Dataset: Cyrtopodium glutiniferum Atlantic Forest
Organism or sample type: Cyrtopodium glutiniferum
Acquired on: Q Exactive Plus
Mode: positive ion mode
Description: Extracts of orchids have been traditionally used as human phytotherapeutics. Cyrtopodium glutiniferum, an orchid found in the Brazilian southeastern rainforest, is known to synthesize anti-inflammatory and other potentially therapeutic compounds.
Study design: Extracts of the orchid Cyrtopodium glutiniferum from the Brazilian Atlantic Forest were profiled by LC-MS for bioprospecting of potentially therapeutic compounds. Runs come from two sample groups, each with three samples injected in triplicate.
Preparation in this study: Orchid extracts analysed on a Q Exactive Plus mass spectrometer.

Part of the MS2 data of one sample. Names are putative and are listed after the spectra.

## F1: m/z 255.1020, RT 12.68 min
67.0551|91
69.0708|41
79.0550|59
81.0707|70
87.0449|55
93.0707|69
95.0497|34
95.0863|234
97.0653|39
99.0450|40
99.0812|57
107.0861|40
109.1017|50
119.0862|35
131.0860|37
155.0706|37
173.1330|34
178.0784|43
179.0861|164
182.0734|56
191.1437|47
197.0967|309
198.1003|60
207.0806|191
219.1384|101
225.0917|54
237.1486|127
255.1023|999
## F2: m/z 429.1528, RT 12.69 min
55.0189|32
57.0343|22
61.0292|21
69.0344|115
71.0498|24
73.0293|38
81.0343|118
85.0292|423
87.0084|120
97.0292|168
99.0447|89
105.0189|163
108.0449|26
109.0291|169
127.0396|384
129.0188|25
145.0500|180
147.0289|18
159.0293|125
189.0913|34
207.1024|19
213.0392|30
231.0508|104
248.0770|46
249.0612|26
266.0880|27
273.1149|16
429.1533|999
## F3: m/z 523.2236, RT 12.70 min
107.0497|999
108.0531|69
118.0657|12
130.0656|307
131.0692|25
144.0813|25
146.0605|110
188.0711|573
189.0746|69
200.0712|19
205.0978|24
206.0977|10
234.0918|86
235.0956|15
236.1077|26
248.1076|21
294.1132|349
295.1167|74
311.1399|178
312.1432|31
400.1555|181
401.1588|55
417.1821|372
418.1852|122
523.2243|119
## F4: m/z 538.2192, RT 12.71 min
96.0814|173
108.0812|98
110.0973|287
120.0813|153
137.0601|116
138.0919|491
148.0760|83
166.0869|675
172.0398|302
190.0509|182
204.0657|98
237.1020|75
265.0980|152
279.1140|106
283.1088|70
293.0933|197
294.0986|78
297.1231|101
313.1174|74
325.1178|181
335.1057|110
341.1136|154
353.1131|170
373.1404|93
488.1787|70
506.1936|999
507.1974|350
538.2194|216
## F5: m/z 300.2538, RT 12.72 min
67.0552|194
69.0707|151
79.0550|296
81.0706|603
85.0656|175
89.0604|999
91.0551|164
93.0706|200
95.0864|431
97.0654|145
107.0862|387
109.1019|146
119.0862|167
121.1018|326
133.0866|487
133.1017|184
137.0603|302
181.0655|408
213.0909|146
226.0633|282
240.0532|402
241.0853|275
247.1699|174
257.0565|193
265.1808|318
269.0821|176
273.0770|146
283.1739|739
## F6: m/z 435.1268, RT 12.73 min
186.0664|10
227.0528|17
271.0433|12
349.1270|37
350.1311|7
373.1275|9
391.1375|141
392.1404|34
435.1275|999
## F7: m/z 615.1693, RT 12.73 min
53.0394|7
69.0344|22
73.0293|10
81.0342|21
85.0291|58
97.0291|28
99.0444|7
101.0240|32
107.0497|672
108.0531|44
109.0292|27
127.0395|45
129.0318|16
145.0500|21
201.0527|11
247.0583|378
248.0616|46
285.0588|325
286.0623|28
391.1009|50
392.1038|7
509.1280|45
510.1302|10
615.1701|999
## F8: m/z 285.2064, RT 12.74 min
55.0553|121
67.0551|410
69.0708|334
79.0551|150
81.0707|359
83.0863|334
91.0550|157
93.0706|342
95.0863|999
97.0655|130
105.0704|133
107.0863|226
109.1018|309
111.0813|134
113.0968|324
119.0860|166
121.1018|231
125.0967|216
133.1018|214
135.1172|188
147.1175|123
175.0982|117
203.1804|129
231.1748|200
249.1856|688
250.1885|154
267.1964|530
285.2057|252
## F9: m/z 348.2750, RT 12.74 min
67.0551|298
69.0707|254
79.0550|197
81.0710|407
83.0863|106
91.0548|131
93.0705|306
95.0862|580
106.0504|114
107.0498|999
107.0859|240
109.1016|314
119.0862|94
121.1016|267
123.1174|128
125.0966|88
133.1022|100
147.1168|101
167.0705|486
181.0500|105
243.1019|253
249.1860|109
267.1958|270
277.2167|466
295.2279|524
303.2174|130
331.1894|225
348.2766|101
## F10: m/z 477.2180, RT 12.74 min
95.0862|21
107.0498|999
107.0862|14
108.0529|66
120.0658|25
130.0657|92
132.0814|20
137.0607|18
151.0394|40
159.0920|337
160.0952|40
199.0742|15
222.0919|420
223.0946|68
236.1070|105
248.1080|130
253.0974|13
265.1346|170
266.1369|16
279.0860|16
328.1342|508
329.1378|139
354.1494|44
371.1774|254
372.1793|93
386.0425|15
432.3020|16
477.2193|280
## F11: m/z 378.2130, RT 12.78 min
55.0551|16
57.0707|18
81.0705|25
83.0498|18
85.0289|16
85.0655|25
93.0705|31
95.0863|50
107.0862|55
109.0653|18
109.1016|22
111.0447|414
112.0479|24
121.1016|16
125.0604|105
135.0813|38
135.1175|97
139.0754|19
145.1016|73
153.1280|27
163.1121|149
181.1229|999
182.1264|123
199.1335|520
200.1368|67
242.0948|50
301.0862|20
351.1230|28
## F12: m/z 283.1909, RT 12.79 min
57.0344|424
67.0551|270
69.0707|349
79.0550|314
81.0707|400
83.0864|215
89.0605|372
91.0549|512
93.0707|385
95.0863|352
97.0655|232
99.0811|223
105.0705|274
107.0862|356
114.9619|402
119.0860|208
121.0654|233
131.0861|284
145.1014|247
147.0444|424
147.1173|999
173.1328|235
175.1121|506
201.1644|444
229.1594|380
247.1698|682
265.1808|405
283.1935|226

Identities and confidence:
F1 (255.1020): Composition C16H15O3+; not identified further.
F2 (429.1528): Likely formula C21H26O8 ([M+Na]+, ion C21H26NaO8+). Class: Stilbenes. This ion alone may not settle the call. Estimated probability 0.93.
F3 (523.2236): Peaks explained: 417.1821 C25H25N2O4+, 400.1555 C25H22NO4+, 294.1132 C18H16NO3+, 188.0711 C11H10NO2+, 130.0656 C9H8N+, 107.0497 C7H7O+. Likely formula C32H30N2O5 ([M+H]+, ion C32H31N2O5+). Estimated probability 0.96.
F4 (538.2192): Likely formula C28H31N3O8 ([M+H]+, ion C28H32N3O8+).
F5 (300.2538): Main product ions: 107.0862 C8H11+, 95.0864 C7H11+, 81.0706 C6H9+. Composition C17H34NO3+; not identified further. Estimated probability 0.97.
F6 (435.1268): Fragments: 391.1375 C18H24NaO8+, 373.1275 C18H22NaO7+, 349.1270 C16H22NaO7+, 271.0433 C9H12NaO8+. Likely formula C19H24O10 ([M+Na]+, ion C19H24NaO10+). Estimated probability 0.97.
Candidates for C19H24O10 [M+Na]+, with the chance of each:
C=CCc1ccc(OC2OC(COC(=O)CC(=O)O)C(O)C(O)C2O)c(OC)c1: 45%
something else: 55%
F7 (615.1693): Main product ions: 247.0583 C11H12NaO5+, 107.0497 C7H7O+. Likely formula C28H32O14 ([M+Na]+, ion C28H32NaO14+). Estimated probability 0.99.
F8 (285.2064): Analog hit: FA 18:2;O3 | [M+H-H2O]+ | delta -26.0157 | -C2H2. That gives C16H29O4+. The formula is firmer than the structure.
F9 (348.2750): Fragment formulas: 295.2279 C18H31O3+, 167.0705 C9H11O3+, 109.1016 C8H13+, 107.0498 C7H7O+, 95.0862 C7H11+, 81.0710 C6H9+. Composition C18H38NO5+; not identified further. Estimated probability 0.98.
F10 (477.2180): Likely formula C31H28N2O3 ([M+H]+, ion C31H29N2O3+).
F11 (378.2130): Main product ions: 199.1335 C11H19O3+, 181.1229 C11H17O2+. Likely formula C17H28O8 ([M+NH4]+, ion C17H32NO8+). Estimated probability 0.98.
F12 (283.1909): Peaks explained: 247.1698 C16H23O2+, 201.1644 C15H21+, 147.1173 C11H15+, 147.0444 C9H7O2+, 91.0549 C7H7+, 57.0344 C3H5O+. Composition C16H27O4+; not identified further. Estimated probability 1.00.
